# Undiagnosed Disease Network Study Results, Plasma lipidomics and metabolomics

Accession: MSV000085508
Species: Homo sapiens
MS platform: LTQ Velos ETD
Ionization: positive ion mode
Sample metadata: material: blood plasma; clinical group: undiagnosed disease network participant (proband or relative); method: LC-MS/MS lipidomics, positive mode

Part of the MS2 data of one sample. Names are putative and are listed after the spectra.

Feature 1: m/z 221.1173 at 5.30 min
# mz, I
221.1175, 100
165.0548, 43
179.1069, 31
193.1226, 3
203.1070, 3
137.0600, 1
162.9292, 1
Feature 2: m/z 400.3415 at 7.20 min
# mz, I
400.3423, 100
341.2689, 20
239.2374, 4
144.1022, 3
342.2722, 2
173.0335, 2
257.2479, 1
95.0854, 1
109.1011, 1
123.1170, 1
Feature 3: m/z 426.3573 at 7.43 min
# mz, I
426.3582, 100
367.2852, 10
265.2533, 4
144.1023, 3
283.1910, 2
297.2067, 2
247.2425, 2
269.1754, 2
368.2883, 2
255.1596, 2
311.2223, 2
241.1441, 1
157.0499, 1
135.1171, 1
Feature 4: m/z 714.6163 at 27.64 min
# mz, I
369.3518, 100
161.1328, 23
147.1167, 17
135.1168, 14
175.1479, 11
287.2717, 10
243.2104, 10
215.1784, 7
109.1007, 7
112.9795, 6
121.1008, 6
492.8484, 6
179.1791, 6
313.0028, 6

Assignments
1 (221.1173): The ion is C13H17O3+. Confidence 1.00.
Peak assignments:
165.0548: C9H9O3+
179.1069: C11H15O2+
193.1226: C12H17O2+
203.1070: C13H15O2+
221.1175: C13H17O3+ (precursor)
2 (400.3415): [M]+ of CAR 16:0, C23H46NO4; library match, given at the level the spectrum supports.
Peak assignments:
144.1022: C7H14NO2+
239.2374: C16H31O+
257.2479: C16H33O2+
341.2689: C20H37O4+
400.3423: C23H46NO4+ (precursor)
3 (426.3573): The ion is C25H48NO4+. Likely class: Fatty Acyls. Confidence 1.00.
Peak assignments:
135.1171: C10H15+
144.1023: C7H14NO2+
157.0499: C7H9O4+
241.1441: C13H21O4+
247.2425: C18H31+
255.1596: C14H23O4+
265.2533: C18H33O+
269.1754: C15H25O4+
283.1910: C16H27O4+
297.2067: C17H29O4+
311.2223: C18H31O4+
367.2852: C22H39O4+
426.3582: C25H48NO4+ (precursor)
4 (714.6163): Lipid: CE 22:6 (C49H76O2, [M+NH4]+).
Peak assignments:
109.1007: C8H13+
121.1008: C9H13+
135.1168: C10H15+
147.1167: C11H15+
161.1328: C12H17+
175.1479: C13H19+
179.1791: C13H23+
243.2104: C18H27+
369.3518: C27H45+
